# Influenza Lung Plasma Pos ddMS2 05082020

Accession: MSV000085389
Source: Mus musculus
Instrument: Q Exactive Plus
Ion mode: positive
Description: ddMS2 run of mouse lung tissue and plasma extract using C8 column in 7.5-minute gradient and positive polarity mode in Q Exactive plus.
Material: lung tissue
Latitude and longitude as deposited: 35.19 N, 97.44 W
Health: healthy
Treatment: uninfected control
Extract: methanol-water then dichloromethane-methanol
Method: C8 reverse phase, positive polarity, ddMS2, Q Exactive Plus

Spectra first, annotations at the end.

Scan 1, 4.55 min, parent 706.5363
- ≤ 5 %: 71.0736,98.9847,706.5349 [precursor],104.1073,185.0779
- 5–25 %: 125.0001 [C2H6O4P+],60.0816 [C3H10N+]
- 25–60 %: 86.0970 [C5H12N+]
- > 60 %: 184.0736 [C5H15NO4P+]
Scan 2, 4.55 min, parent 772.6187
- ≤ 5 %: 60.0815 [C3H10N+],631.5698 [C41H75O4+],67.0551 [C5H7+],81.0706 [C6H9+],71.0738,95.0860,104.1076,120.9665,98.9846,57.0707,69.0707,93.0704,83.0863,600.5085,55.0550,164.0085,121.1016,91.0548
- 5–25 %: 125.0001 [C2H6O4P+],195.0035
- 25–60 %: 86.0970 [C5H12N+]
- > 60 %: 184.0737 [C5H15NO4P+]
Scan 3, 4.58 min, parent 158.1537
- ≤ 5 %: 102.0555,69.0706 [C5H9+ (C4H11NO lost)],70.0659 [C4H8N+ (C5H12O lost)],59.0613,131.0606,58.0659 [C3H8N+],112.0765,60.0453 [C2H6NO+ (C7H14 lost)],100.0761 [C5H10NO+ (C4H10 lost)],130.1226,117.0220,98.0718,90.0338,71.0867,58.0546
- 5–25 %: 112.1125 [C7H14N+ (C2H6O lost)],86.0971 [C5H12N+ (C4H8O lost)],57.0707 [C4H9+],87.0558,56.0503 [C3H6N+]
- 25–60 %: 102.0918 [C5H12NO+ (C4H8 lost)]
- > 60 %: 158.1542 [precursor]
Scan 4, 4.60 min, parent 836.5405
- 5–25 %: 81.0706 [C6H9+],67.0551 [C5H7+],125.0000 [C2H6O4P+],95.0859 [C7H11+],79.0550 [C6H7+],146.9819,71.0862 [C5H11+],93.0704 [C7H9+],777.5862,105.0702 [C8H9+],71.0737,131.0859 [C10H11+],69.0708 [C5H9+],60.0815 [C3H10N+],85.1018 [C6H13+],117.0703 [C9H9+],341.3048,109.1016 [C8H13+]
- 25–60 %: 86.0970 [C5H12N+],91.0547 [C7H7+]
- > 60 %: 184.0735 [C5H15NO4P+],651.5347
Scan 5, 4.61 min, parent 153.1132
- 5–25 %: 85.0766 [C4H9N2+ (C3H4N2 lost)],98.0078,71.0611 [C3H7N2+ (C4H6N2 lost)],68.0502 [C4H6N+ (C3H7N3 lost)],93.0702,55.0550 [C4H7+ (C3H6N4 lost)],79.0549,69.0455 [C3H5N2+ (C4H8N2 lost)],117.9598,83.0608 [C4H7N2+ (C3H6N2 lost)],67.0550 [C5H7+ (C2H6N4 lost)]
- 25–60 %: 110.0717 [C5H8N3+ (C2H5N lost)],112.0183,111.0799,83.0498,136.0872 [C7H10N3+ (NH3 lost)],95.0610 [C5H7N2+ (C2H6N2 lost)],70.0659 [C4H8N+ (C3H5N3 lost)],89.0026,111.0920 [C6H11N2+ (CH2N2 lost)]
- > 60 %: 112.0873 [C5H10N3+ (C2H3N lost)],153.1136 [precursor]
Scan 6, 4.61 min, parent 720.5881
- ≤ 5 %: 71.0736,104.1076,98.9846,185.0770,579.5324,577.5222
- 5–25 %: 125.0001 [C2H6O4P+],60.0816 [C3H10N+]
- 25–60 %: 86.0970 [C5H12N+]
- > 60 %: 184.0736 [C5H15NO4P+]
Scan 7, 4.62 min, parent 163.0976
- ≤ 5 %: 121.0765 [C7H9N2+ (CH2N2 lost)],97.0766 [C5H9N2+ (C3H2N2 lost)],56.0502 [C3H6N+],68.0500 [C4H6N+ (C4H5N3 lost)],146.0714 [C8H8N3+ (NH3 lost)],105.0450 [C6H5N2+ (C2H6N2 lost)],120.0562,83.0609,108.0562,107.0609,98.0719,80.0501,109.0763
- 5–25 %: 140.0821,95.0609 [C5H7N2+ (C3H4N2 lost)]
- 25–60 %: 123.0794 [C6H9N3+•],136.0872 [C7H10N3+ (HCN lost)]
- > 60 %: 163.0980 [precursor],122.0716 [C6H8N3+ (C2H3N lost)],54.0347 [C3H4N+],82.0532,81.0454 [C4H5N2+ (C4H6N2 lost)]
Scan 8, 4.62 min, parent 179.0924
- ≤ 5 %: 138.0657,125.0153,83.0609 [C4H7N2+ (C4H4N2O lost)],136.0873,138.1028,161.0826,122.0714,155.9749,97.0766,162.1028,124.0872,56.0502
- 5–25 %: 56.0139 [C2H2NO+],97.0402 [C4H5N2O+ (C4H6N2 lost)],68.0502 [C4H6N+],110.0718 [C5H8N3+ (C3H3NO lost)],96.0561 [C4H6N3+ (C4H5NO lost)],120.0561 [C6H6N3+ (C2H5NO lost)],69.0454 [C3H5N2+]
- 25–60 %: 95.0609 [C5H7N2+ (C3H4N2O lost)],179.0930 [precursor]
- > 60 %: 137.0824 [C6H9N4+ (C2H2O lost)]
Scan 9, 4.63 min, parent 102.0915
- ≤ 5 %: 85.0291,59.0612,60.0452 [C2H6NO+ (C3H6 lost)],60.0645,87.0686,59.0738,72.0816 [C4H10N+ (CH2O lost)],57.0706 [C4H9+ (CH3NO lost)],84.0450,84.0813,60.0583,71.0606
- 5–25 %: 56.0503 [C3H6N+ (C2H6O lost)],74.0971 [C4H12N+ (CO lost)],58.0659 [C3H8N+ (C2H4O lost)]
- 25–60 %: 74.0607 [C3H8NO+ (C2H4 lost)]
- > 60 %: 102.0918 [precursor]
Scan 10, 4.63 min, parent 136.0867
- ≤ 5 %: 119.0606 [C7H7N2+ (NH3 lost)],109.0111,108.0560 [C5H6N3+ (C2H4 lost)],108.0809,119.0355,121.0641,107.0733,67.0297 [C3H3N2+ (C4H7N lost)],93.0452 [C5H5N2+ (C2H5N lost)],69.0454 [C3H5N2+ (C4H5N lost)],121.0888,134.1147,93.0581,82.0657,107.0606
- 5–25 %: 95.0609 [C5H7N2+ (C2H3N lost)],68.0501 [C4H6N+ (C3H4N2 lost)],54.0346 [C3H4N+ (C4H6N2 lost)],91.0547
- 25–60 %: 109.0765 [C6H9N2+ (HCN lost)],96.0687
- > 60 %: 136.0871 [precursor]
Scan 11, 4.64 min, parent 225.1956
- ≤ 5 %: 165.0768,95.0608 [C5H7N2+],155.0927,197.1030,125.0154,180.0666,178.9583,70.0660 [C4H8N+],156.9753,201.9731
- 5–25 %: 61.0404,83.0861 [C6H11+ from *C1CCCCC1],113.0826,137.0822,143.1185 [C7H15N2O+ from *NC(=O)NC1CCCCC1],179.0935,208.0601,126.0190,183.0878,55.0551 [C4H7+]
- 25–60 %: 100.1126 [C6H14N+ from *NC1CCCCC1]
- > 60 %: 225.1963 [precursor]
Scan 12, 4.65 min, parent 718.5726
- ≤ 5 %: 95.0862,71.0736,69.0706,718.5696 [precursor],57.0707,81.0705,55.0551,98.9847,83.0861,67.0550,71.0863,85.1021,109.1017,104.1077
- 5–25 %: 125.0001 [C2H6O4P+],577.5200 [C37H69O4+],60.0816 [C3H10N+]
- 25–60 %: 86.0970 [C5H12N+]
- > 60 %: 184.0736 [C5H15NO4P+]
Scan 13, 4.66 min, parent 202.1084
- ≤ 5 %: 81.0456 [C4H5N2+],68.0503,122.0716,119.0605,96.0449,160.0873,95.0610,132.0562,173.0822,109.0762,144.0565,124.0870
- 5–25 %: 179.0928,93.0452 [C5H5N2+],134.0710 [C7H8N3+ (C3H4N2 lost)],79.0298 [C4H3N2+],162.0904,121.0638,175.0983 [C9H11N4+ (HCN lost)]
- 25–60 %: 202.1091 [precursor],120.0559 [C6H6N3+ (C4H6N2 lost)]
- > 60 %: 161.0823 [C8H9N4+ (C2H3N lost)]
Scan 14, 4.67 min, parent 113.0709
- ≤ 5 %: 95.0609,70.0658,69.0454,60.0452,96.0810,70.0295,90.0013,71.0613
- 5–25 %: 54.0347 [C3H4N+ (C2H5NO lost)],113.0715 [precursor]
- > 60 %: 83.0610 [C4H7N2+ (CH2O lost)]
Scan 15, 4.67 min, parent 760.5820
- ≤ 5 %: 98.9847,71.0737,104.1074,185.0773,760.5809 [precursor]
- 5–25 %: 125.0001 [C2H6O4P+],60.0816 [C3H10N+]
- 25–60 %: 86.0970 [C5H12N+]
- > 60 %: 184.0736 [C5H15NO4P+]
Scan 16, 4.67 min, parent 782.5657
- ≤ 5 %: 67.0550 [C5H7+],69.0707 [C5H9+],71.0863 [C5H11+],85.1018,98.9846,55.0550,577.5209,83.0862,56.0502,79.0550
- 5–25 %: 146.9820 [C2H5NaO4P+],125.0001,599.5002,782.5668 [precursor],723.4900,71.0736,60.0816 [C3H10N+],57.0707 [C4H9+],95.0861 [C7H11+],81.0706 [C6H9+]
- 25–60 %: 86.0970 [C5H12N+]
- > 60 %: 184.0737
Scan 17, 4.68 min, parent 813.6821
- ≤ 5 %: 60.0816 [C3H10N+],71.0737,98.9847,185.0772,104.1074
- 5–25 %: 125.0001 [C2H6O4P+]
- 25–60 %: 86.0970 [C5H12N+]
- > 60 %: 184.0735 [C5H15NO4P+]
Scan 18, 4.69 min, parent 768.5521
- 5–25 %: 81.0706 [C6H9+],71.0863 [C5H11+],95.0860 [C7H11+],93.0706 [C7H9+],79.0549 [C6H7+],105.0703 [C8H9+],69.0707 [C5H9+],125.0001 [C2H6O4P+],119.0860 [C9H11+],83.0863 [C6H11+],109.1016 [C8H13+],55.0551 [C4H7+],133.1011 [C10H13+],85.1017 [C6H13+],164.0088
- 25–60 %: 184.0737 [C5H15NO4P+],341.3047,67.0550 [C5H7+],57.0707 [C4H9+],86.0970 [C5H12N+],91.0548 [C7H7+]
- > 60 %: 627.5347 [C41H71O4+]
Scan 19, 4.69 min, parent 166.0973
- ≤ 5 %: 148.0874,142.9671,149.0712,149.0819,67.0299,120.0563,138.0659,123.0918,115.9644
- 5–25 %: 120.0812,83.0609 [C4H7N2+ (C4H5NO lost)],84.0450 [C4H6NO+ (C4H6N2 lost)],125.0824,125.0712 [C6H9N2O+ (C2H3N lost)],107.0609 [C6H7N2+ (C2H5NO lost)]
- 25–60 %: 166.0977 [precursor]
- > 60 %: 124.0873 [C6H10N3+ (C2H2O lost)]
Scan 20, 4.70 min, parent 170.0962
- ≤ 5 %: 124.0871,98.0718,59.0613,153.0700 [C12H9+ (NH3 lost)],83.0609,65.0392 [C5H5+],125.0712,56.0503,70.8800,97.0764,133.0760,72.0816,69.0708
- 5–25 %: 93.0578 [C6H7N+•],92.0500 [C6H6N+ (C6H6 lost)]
- > 60 %: 170.0966 [precursor]
Scan 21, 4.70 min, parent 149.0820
- ≤ 5 %: 132.0549,109.0637,121.0288,95.0606,109.0768,54.0346,80.0499,65.0392
- 5–25 %: 108.0689 [C6H8N2+•],108.0567 [C5H6N3+ (C2H3N lost)],107.0608 [C6H7N2+ (CH2N2 lost)],68.0502 [C4H6N+ (C3H3N3 lost)],81.0452 [C4H5N2+ (C3H4N2 lost)],140.0818,106.0401 [C5H4N3+ (C2H5N lost)]
- 25–60 %: 122.0716 [C6H8N3+ (HCN lost)]
- > 60 %: 149.0821 [precursor],67.0298 [C3H3N2+ (C4H6N2 lost)]
Scan 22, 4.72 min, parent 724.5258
- 5–25 %: 95.0863 [C7H11+],79.0549 [C6H7+],105.0706 [C8H9+],266.2828,119.0857 [C9H11+],69.0708 [C5H9+],121.1016 [C9H13+],133.1016 [C10H13+],97.0652 [C6H9O+],120.9664,55.0551 [C4H7+],164.0087,57.0707 [C4H9+],203.1794 [C15H23+],57.0343 [C3H5O+],109.1016 [C8H13+]
- 25–60 %: 67.0550 [C5H7+],364.2617 [C18H39NO4P+],91.0549 [C7H7+],81.0706 [C6H9+],93.0704 [C7H9+]
- > 60 %: 361.2739 [C23H37O3+]
Scan 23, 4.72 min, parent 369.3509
- 5–25 %: 67.0549 [C5H7+],135.1173 [C10H15+],93.0703 [C7H9+],107.0861 [C8H11+],105.0703 [C8H9+],119.0860 [C9H11+],69.0707 [C5H9+],83.0862 [C6H11+],133.1013 [C10H13+],121.1015 [C9H13+],123.1176 [C9H15+],175.1484 [C13H19+],149.1328 [C11H17+],79.0548 [C6H7+],57.0706 [C4H9+],97.1015 [C7H13+]
- 25–60 %: 147.1171 [C11H15+],81.0706 [C6H9+],95.0862 [C7H11+],109.1017 [C8H13+],161.1328 [C12H17+]
- > 60 %: 369.3515 [precursor]
Scan 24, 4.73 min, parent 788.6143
- ≤ 5 %: 185.0770,71.0736,98.9847,104.1075,603.5350,788.6181 [precursor],87.1003
- 5–25 %: 125.0001 [C2H6O4P+],60.0816 [C3H10N+]
- 25–60 %: 86.0970 [C5H12N+]
- > 60 %: 184.0737 [C5H15NO4P+]
Scan 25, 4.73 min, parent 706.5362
- ≤ 5 %: 98.9846,71.0737,706.5347 [precursor],104.1074,185.0774,327.0774,57.0708,495.2650
- 5–25 %: 125.0001 [C2H6O4P+],60.0816 [C3H10N+]
- 25–60 %: 86.0970 [C5H12N+]
- > 60 %: 184.0736 [C5H15NO4P+]

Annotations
1 (706.5363): Fragments are those of a phosphatidylcholine. Mass fits PC 30:0, C38H76NO8P, as [M+H]+. Sum composition; the individual chains are not resolved.
2 (772.6187): Lipid: PC O-36:2 (C44H86NO7P, [M+H]+).
3 (158.1537): Ion C9H20NO+, likely [M+H]+ of C9H19NO; structure open.
4 (836.5405): Ion C46H79NO10P+, likely [M+H]+ of C46H78NO10P; structure open. Class: Glycerophospholipids.
5 (153.1132): The ion is C7H13N4+.
6 (720.5881): [M+H]+ of PC O-32:0, C40H82NO7P (rule-based lipid annotation). Only the total of carbons and double bonds is known.
7 (163.0976): The ion is C8H11N4+.
8 (179.0924): The ion is C8H11N4O+. Class: Azoles.
9 (102.0915): The ion is C5H12NO+. Class: Carboxylic acids and derivatives.
10 (136.0867): The ion is C7H10N3+.
11 (225.1956): Dicyclohexylurea, O=C(NC1CCCCC1)NC1CCCCC1; C13H24N2O, [M+H]+. No standard was run. Class: Organic carbonic acids and derivatives.
Candidates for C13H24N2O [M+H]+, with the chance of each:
  Dicyclohexylurea, O=C(NC1CCCCC1)NC1CCCCC1: 0.95
  none of these: 0.05
12 (718.5726): Lipid: PC O-32:1 (C40H80NO7P, [M+H]+). Sum composition; the individual chains are not resolved.
13 (202.1084): The ion is C10H12N5+.
14 (113.0709): The ion is C5H9N2O+.
15 (760.5820): Lipid: PC 34:1 (C42H82NO8P, [M+H]+). Sum composition; the individual chains are not resolved.
16 (782.5657): The ion is C42H82NNaO8P+. Class: Glycerophospholipids.
17 (813.6821): Lipid: SM 42:2;O2 (C47H93N2O6P, [M+H]+). Only the total of carbons and double bonds is known.
18 (768.5521): The ion is C43H79NO8P+. Class: Glycerophospholipids.
19 (166.0973): Ion C8H12N3O+, likely [M+H]+ of C8H11N3O; structure open.
20 (170.0962): The ion is C12H12N+. Class: Benzene and substituted derivatives.
21 (149.0820): The ion is C7H9N4+.
22 (724.5258): The ion is C41H75NO7P+.
23 (369.3509): The ion is C27H45+. Class: Steroids and steroid derivatives.
24 (788.6143): phosphatidylcholine; PC 36:1; C44H86NO8P; [M+H]+. Sum composition; the individual chains are not resolved.
25 (706.5362): Lipid: PC 30:0 (C38H76NO8P, [M+H]+). Sum composition; the individual chains are not resolved.
